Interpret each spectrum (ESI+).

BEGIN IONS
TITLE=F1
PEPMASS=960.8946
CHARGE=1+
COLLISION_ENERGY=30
67.054 249 C5H7+
69.070 305 C5H9+
71.085 218 C5H11+
81.069 512 C6H9+
83.085 395 C6H11+
85.101 149 C6H13+
92.010 129
93.069 91 C7H9+
95.085 587 C7H11+
97.101 280 C7H13+
102.128 95 C6H16N+
107.085 108 C8H11+
109.101 259 C8H13+
111.116 191 C8H15+
121.101 268 C9H13+
123.116 184 C9H15+
135.117 231 C10H15+
237.221 96 C16H29O+
265.251 117 C18H33O+
575.498 999
661.608 932
689.641 991 C45H85O4+
END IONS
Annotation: Level 3: TG 58:2 | C61H114O6 | [M+NH4]+. Observed at 28.7 min.

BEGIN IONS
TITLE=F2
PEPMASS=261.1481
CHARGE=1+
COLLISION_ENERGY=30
57.070 159 C4H9+
65.038 17
71.085 143 C5H11+
121.028 29
149.023 999 C8H5O3+
END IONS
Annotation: Composition C16H21O3+; not identified further. Observed at 28.7 min.

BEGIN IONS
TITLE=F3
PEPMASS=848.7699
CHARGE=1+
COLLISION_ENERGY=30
67.054 344 C5H7+
69.070 617 C5H9+
71.085 329 C5H11+
81.069 629 C6H9+
83.085 500 C6H11+
85.101 178 C6H13+
92.013 210
93.069 175 C7H9+
95.085 626 C7H11+
97.101 332 C7H13+
107.085 157 C8H11+
109.101 474 C8H13+
111.117 133 C8H15+
121.101 347 C9H13+
123.116 247 C9H15+
135.117 252 C10H15+
137.132 160 C10H17+
149.133 162 C11H17+
237.221 127 C16H29O+
549.486 999 C35H65O4+
575.505 884
577.519 984 C37H69O4+
END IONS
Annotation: Composition C53H102NO6+; not identified further. Observed at 28.7 min.

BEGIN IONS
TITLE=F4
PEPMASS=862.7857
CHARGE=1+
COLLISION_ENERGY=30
69.070 398 C5H9+
71.085 276 C5H11+
81.069 528 C6H9+
83.085 442 C6H11+
85.101 432 C6H13+
88.112 289
92.011 999
95.085 637 C7H11+
158.806 242
192.979 275
462.172 323
589.515 513
674.269 347
END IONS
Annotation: Composition C54H104NO6+; not identified further. Class: Glycerolipids. Observed at 28.7 min.

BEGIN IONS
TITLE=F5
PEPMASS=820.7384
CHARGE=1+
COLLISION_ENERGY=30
57.070 242 C4H9+
67.054 279 C5H7+
69.070 336 C5H9+
71.085 235 C5H11+
79.054 78 C6H7+
81.069 475 C6H9+
83.085 390 C6H11+
85.101 156 C6H13+
93.070 99 C7H9+
95.085 471 C7H11+
97.101 261 C7H13+
107.085 87 C8H11+
109.101 234 C8H13+
111.116 92 C8H15+
121.101 302 C9H13+
123.116 176 C9H15+
135.116 216 C10H15+
149.132 74 C11H17+
237.222 157
521.454 103 C33H61O4+
547.472 412 C35H63O4+
549.487 999 C35H65O4+
END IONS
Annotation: triacylglycerol; TG 48:2; C51H94O6; [M+NH4]+. Only the total of carbons and double bonds is known. Observed at 28.7 min.

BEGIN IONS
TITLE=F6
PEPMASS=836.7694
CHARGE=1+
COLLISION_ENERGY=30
67.054 266 C5H7+
69.070 540 C5H9+
71.085 634 C5H11+
81.070 808 C6H9+
83.085 488 C6H11+
85.101 543 C6H13+
89.882 212
92.012 763
92.900 227
95.085 843 C7H11+
109.101 356 C8H13+
115.122 207
141.030 203
215.128 220
218.840 249
537.489 346
549.485 579 C35H65O4+
563.501 999 C36H67O4+
577.518 474 C37H69O4+
END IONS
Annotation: Lipid: TG 49:1 (C52H98O6, [M+NH4]+). Observed at 28.7 min.

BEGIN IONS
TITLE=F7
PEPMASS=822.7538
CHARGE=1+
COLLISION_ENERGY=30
57.070 209 C4H9+
61.054 44
67.054 146 C5H7+
69.070 156 C5H9+
71.086 258 C5H11+
81.070 259 C6H9+
83.085 202 C6H11+
85.101 157 C6H13+
92.008 57
93.070 55 C7H9+
95.085 345 C7H11+
97.101 108 C7H13+
109.101 173 C8H13+
111.116 65 C8H15+
121.101 94 C9H13+
123.116 104 C9H15+
135.117 105 C10H15+
239.236 144 C16H31O+
313.274 48 C19H37O3+
338.241 48
549.486 999 C35H65O4+
551.502 436 C35H67O4+
END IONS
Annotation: Level 3: TG 48:1 | C51H96O6 | [M+NH4]+. Sum composition; the individual chains are not resolved. Observed at 28.8 min.

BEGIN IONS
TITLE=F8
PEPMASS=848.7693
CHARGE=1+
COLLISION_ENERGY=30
67.054 398 C5H7+
69.070 643 C5H9+
71.085 397 C5H11+
81.070 736 C6H9+
83.085 392 C6H11+
85.101 217 C6H13+
92.006 287
92.013 329
95.085 873 C7H11+
97.101 450 C7H13+
107.085 236 C8H11+
109.101 348 C8H13+
111.117 229 C8H15+
121.101 252 C9H13+
123.116 203 C9H15+
135.117 516 C10H15+
149.132 177 C11H17+
219.211 155 C16H27+
237.221 271 C16H29O+
549.487 999 C35H65O4+
575.505 831
577.519 849 C37H69O4+
END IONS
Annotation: Composition C53H102NO6+; not identified further. Observed at 28.8 min.

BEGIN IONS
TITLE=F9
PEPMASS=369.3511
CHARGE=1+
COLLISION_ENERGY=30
67.054 168 C5H7+
81.069 403 C6H9+
83.085 295 C6H11+
93.070 239 C7H9+
95.085 538 C7H11+
107.085 304 C8H11+
109.101 336 C8H13+
121.101 299 C9H13+
123.117 325 C9H15+
133.101 216 C10H13+
135.116 623 C10H15+
147.117 606 C11H15+
149.132 303 C11H17+
161.132 917 C12H17+
163.147 202 C12H19+
175.148 222 C13H19+
189.163 178 C14H21+
203.178 170 C15H23+
215.180 306 C16H23+
229.196 170
243.210 219 C18H27+
369.350 999 precursor
END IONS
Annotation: Composition C27H45+; not identified further. Observed at 28.8 min.
Chance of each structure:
  Cholestan-3-One, CC(C)CCCC(C)C1CCC2C3CCC4CC(=O)CCC4(C)C3CCC12C as [M+H-H2O]+ 18%
  5-beta-cholestan-3-beta,6-beta-diol, CC(C)CCCC(C)C1CCC2C3CC(O)C4CC(O)CCC4(C)C3CCC12C as [M+H-2H2O]+ 7%
  5beta-cholestane-3alpha,7alpha-diol, CC(C)CCCC(C)C1CCC2C3C(O)CC4CC(O)CCC4(C)C3CCC12C as [M+H-2H2O]+ 6%
  5alpha-Hydroxycholesterol, CC(C)CCCC(C)C1CCC2C3CCC4(O)CC(O)CCC4(C)C3CCC12C as [M+H-2H2O]+ 6%
  CC(C)CCCC(C)C1CCC2C3CCC4CC(O)CC(O)C4(C)C3CCC12C as [M+H-2H2O]+ 5%
  other 58%

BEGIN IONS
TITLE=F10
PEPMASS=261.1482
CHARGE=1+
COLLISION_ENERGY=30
57.070 131 C4H9+
65.039 17
71.085 154 C5H11+
121.028 38
149.023 999 C8H5O3+
END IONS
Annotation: Composition C16H21O3+; not identified further. Observed at 28.8 min.

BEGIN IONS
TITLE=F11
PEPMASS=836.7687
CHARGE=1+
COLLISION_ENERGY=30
67.054 278 C5H7+
69.070 230 C5H9+
71.085 396 C5H11+
81.070 335 C6H9+
83.085 245 C6H11+
85.102 173 C6H13+
90.074 175
92.009 436
94.115 168
95.085 657 C7H11+
97.101 280 C7H13+
109.101 296 C8H13+
239.236 218 C16H31O+
272.802 177
376.858 192
438.122 219
483.366 199 C28H51O6+
509.049 189
563.500 999 C36H67O4+
565.515 266
740.997 203
772.623 245
END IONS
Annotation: Ion C52H102NO6+, likely [M+NH4]+ of C52H98O6; structure open. Observed at 28.9 min.

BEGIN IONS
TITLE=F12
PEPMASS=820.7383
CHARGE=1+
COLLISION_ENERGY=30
57.070 91 C4H9+
67.054 63 C5H7+
69.070 82 C5H9+
71.085 53 C5H11+
81.069 100 C6H9+
83.085 83 C6H11+
85.101 33
92.007 43
95.085 157 C7H11+
97.101 79 C7H13+
109.101 75 C8H13+
121.101 82 C9H13+
123.116 50 C9H15+
135.116 81 C10H15+
137.132 34
219.210 42 C16H27+
237.220 134 C16H29O+
239.236 41 C16H31O+
521.453 52 C33H61O4+
547.471 418 C35H63O4+
548.469 32
549.486 999 C35H65O4+
END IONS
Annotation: triacylglycerol; TG 48:2; C51H94O6; [M+NH4]+. Only the total of carbons and double bonds is known. Observed at 28.9 min.

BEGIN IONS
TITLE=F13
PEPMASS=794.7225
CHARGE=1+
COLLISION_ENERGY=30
57.070 655 C4H9+
67.054 322 C5H7+
69.070 276 C5H9+
71.086 373 C5H11+
81.070 626 C6H9+
83.085 359 C6H11+
92.010 999
95.085 393 C7H11+
121.101 337 C9H13+
204.205 249
237.221 267 C16H29O+
379.284 303 C23H39O4+
390.724 277
424.208 261
521.455 754 C33H61O4+
523.469 719 C33H63O4+
549.492 451
END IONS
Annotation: Ion C49H96NO6+, likely [M+NH4]+ of C49H92O6; structure open. Observed at 28.9 min.

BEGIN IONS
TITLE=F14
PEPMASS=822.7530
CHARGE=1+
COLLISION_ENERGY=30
57.070 351 C4H9+
67.054 182 C5H7+
69.070 188 C5H9+
71.085 420 C5H11+
71.089 62
81.070 491 C6H9+
83.085 294 C6H11+
85.101 317 C6H13+
92.012 90
95.085 460 C7H11+
97.101 243 C7H13+
107.085 65 C8H11+
109.101 308 C8H13+
111.117 67 C8H15+
121.101 150 C9H13+
123.116 183 C9H15+
135.117 139 C10H15+
237.221 98 C16H29O+
239.236 108 C16H31O+
549.487 999 C35H65O4+
551.504 453 C35H67O4+
563.497 100
END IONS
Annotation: triacylglycerol; TG 48:1; C51H96O6; [M+NH4]+. Observed at 28.9 min.

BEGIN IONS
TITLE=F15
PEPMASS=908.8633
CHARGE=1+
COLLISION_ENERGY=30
67.054 174 C5H7+
69.070 190 C5H9+
71.085 665 C5H11+
74.096 151
81.069 506 C6H9+
83.085 403 C6H11+
85.101 447 C6H13+
92.007 164
92.013 185
95.085 635 C7H11+
97.101 246 C7H13+
102.127 256
109.101 379 C8H13+
123.116 258 C9H15+
137.132 161 C10H17+
523.469 404 C33H63O4+
551.500 514 C35H67O4+
579.535 167 C37H71O4+
607.560 423
635.499 147
635.593 999 C41H79O4+
663.625 355 C43H83O4+
END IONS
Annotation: Composition C57H114NO6+; not identified further. Class: Glycerolipids. Observed at 28.9 min.

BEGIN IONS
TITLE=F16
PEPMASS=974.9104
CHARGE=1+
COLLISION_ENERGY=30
69.070 647 C5H9+
71.085 581 C5H11+
81.070 583 C6H9+
83.085 551 C6H11+
92.006 658
92.012 999
95.085 552 C7H11+
97.101 446 C7H13+
103.019 404
109.101 543 C8H13+
121.100 396 C9H13+
135.117 524 C10H15+
551.254 424
552.947 448
563.498 724
591.529 413
675.629 760 C44H83O4+
701.649 472
END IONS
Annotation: Composition C62H120NO6+; not identified further. Observed at 28.9 min.

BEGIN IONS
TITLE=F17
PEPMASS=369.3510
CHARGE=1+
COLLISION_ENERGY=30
69.070 219 C5H9+
81.070 499 C6H9+
83.085 265 C6H11+
92.011 334
93.070 236 C7H9+
95.085 486 C7H11+
107.085 254 C8H11+
109.101 402 C8H13+
121.101 280 C9H13+
123.116 232 C9H15+
133.101 184 C10H13+
135.116 445 C10H15+
147.116 651 C11H15+
149.132 294 C11H17+
161.132 834 C12H17+
163.147 175 C12H19+
175.148 376 C13H19+
189.164 225 C14H21+
215.178 191 C16H23+
243.212 191
259.240 215 C19H31+
369.350 999 precursor
END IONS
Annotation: Composition C27H45+; not identified further. Observed at 28.9 min.

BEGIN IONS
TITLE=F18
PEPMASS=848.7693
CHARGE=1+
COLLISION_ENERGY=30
67.054 176 C5H7+
69.070 292 C5H9+
71.085 199 C5H11+
81.070 695 C6H9+
83.085 482 C6H11+
85.101 178 C6H13+
92.012 272
95.085 706 C7H11+
97.101 367 C7H13+
107.085 160 C8H11+
109.101 466 C8H13+
111.117 164 C8H15+
121.101 234 C9H13+
123.117 165 C9H15+
135.117 341 C10H15+
382.918 172
549.488 920 C35H65O4+
575.499 999
577.517 969 C37H69O4+
END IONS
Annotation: [M+NH4]+ of TG 50:2, C53H98O6 (rule-based lipid annotation). Sum composition; the individual chains are not resolved. Observed at 28.9 min.

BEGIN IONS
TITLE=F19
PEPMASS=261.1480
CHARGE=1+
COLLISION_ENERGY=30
57.070 172 C4H9+
65.038 19
71.085 147 C5H11+
121.027 33
149.023 999 C8H5O3+
167.033 10
END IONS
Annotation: Composition C16H21O3+; not identified further. Observed at 28.9 min.

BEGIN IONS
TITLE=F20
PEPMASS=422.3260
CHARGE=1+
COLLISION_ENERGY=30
51.043 38
57.070 80 C4H9+
71.085 168 C5H11+
102.127 88
149.023 999 C8H5O3+
167.033 172 C8H7O4+
311.221 56 C18H31O4+
END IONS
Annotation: Ion C25H44NO4+, likely [M+NH4]+ of C25H40O4; structure open. Observed at 28.9 min.

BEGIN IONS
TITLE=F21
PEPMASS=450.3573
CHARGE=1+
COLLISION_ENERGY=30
53.002 10
60.081 999 C3H10N+
71.085 27
88.112 12
92.009 15
132.099 11
149.022 89 C8H5O3+
167.033 16
186.888 13
336.839 13
END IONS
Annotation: Composition C27H48NO4+; not identified further. Observed at 29.0 min.

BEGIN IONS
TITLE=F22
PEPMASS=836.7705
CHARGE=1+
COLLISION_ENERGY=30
69.069 264 C5H9+
71.085 663 C5H11+
81.070 470 C6H9+
83.085 369 C6H11+
85.101 543 C6H13+
92.010 699
95.085 544 C7H11+
97.101 369 C7H13+
109.101 605 C8H13+
123.116 230 C9H15+
152.972 187
272.168 222
283.261 870
284.268 685
285.273 275
311.293 201 C20H39O2+
483.452 210
537.482 236
551.501 324 C35H67O4+
563.501 999 C36H67O4+
565.508 304
577.512 284
END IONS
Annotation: Lipid: TG 49:1 (C52H98O6, [M+NH4]+). Observed at 29.0 min.

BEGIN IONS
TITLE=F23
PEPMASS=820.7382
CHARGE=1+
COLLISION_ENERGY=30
57.070 168 C4H9+
67.054 148 C5H7+
69.070 184 C5H9+
71.085 110 C5H11+
81.070 279 C6H9+
83.085 235 C6H11+
85.101 97 C6H13+
92.007 224
92.013 121
95.086 306 C7H11+
97.101 166 C7H13+
109.101 198 C8H13+
111.116 152 C8H15+
121.102 239 C9H13+
123.116 133 C9H15+
135.117 177 C10H15+
143.830 95
237.221 127 C16H29O+
299.290 93
329.029 93
547.470 430 C35H63O4+
549.488 999 C35H65O4+
END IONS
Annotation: Lipid: TG 48:2 (C51H94O6, [M+NH4]+). Only the total of carbons and double bonds is known. Observed at 29.0 min.

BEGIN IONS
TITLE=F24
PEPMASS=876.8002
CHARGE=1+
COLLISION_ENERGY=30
69.070 144 C5H9+
74.096 154
81.070 168 C6H9+
83.085 101 C6H11+
88.112 84
93.070 88 C7H9+
95.085 256 C7H11+
97.101 190 C7H13+
109.101 116 C8H13+
121.101 86 C9H13+
214.999 93
265.255 116
336.816 95
383.420 99
577.519 999 C37H69O4+
603.534 539 C39H71O4+
696.206 118
795.413 112
END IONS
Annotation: Composition C55H106NO6+; not identified further. Observed at 29.0 min.

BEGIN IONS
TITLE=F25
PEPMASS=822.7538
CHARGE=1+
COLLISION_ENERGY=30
57.070 231 C4H9+
61.054 51
67.054 91 C5H7+
69.070 105 C5H9+
71.085 235 C5H11+
81.070 242 C6H9+
83.085 166 C6H11+
85.101 155 C6H13+
92.009 59
95.085 232 C7H11+
97.101 93 C7H13+
109.101 154 C8H13+
111.117 72 C8H15+
121.101 86 C9H13+
123.117 112 C9H15+
135.117 83 C10H15+
237.221 96 C16H29O+
239.238 72
434.991 58
549.487 999 C35H65O4+
551.502 444 C35H67O4+
819.053 57
END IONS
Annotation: Level 3: TG 48:1 | C51H96O6 | [M+NH4]+. Sum composition; the individual chains are not resolved. Observed at 29.0 min.

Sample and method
Organism: Mus musculus
Instrument: Thermo Q Exactive Orbitrap
Preparation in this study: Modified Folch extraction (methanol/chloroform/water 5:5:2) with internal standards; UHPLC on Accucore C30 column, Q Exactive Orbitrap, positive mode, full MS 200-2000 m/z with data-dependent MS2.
Material: differentiated adipocytes (cultured cells)
Treatment: even-chain fatty acid mix (FA 16:0, FA 16:1(9Z))
Dose: 100 uM
Strain: 3T3-L1
Time: 96 h
Genotype: wild type
Dataset: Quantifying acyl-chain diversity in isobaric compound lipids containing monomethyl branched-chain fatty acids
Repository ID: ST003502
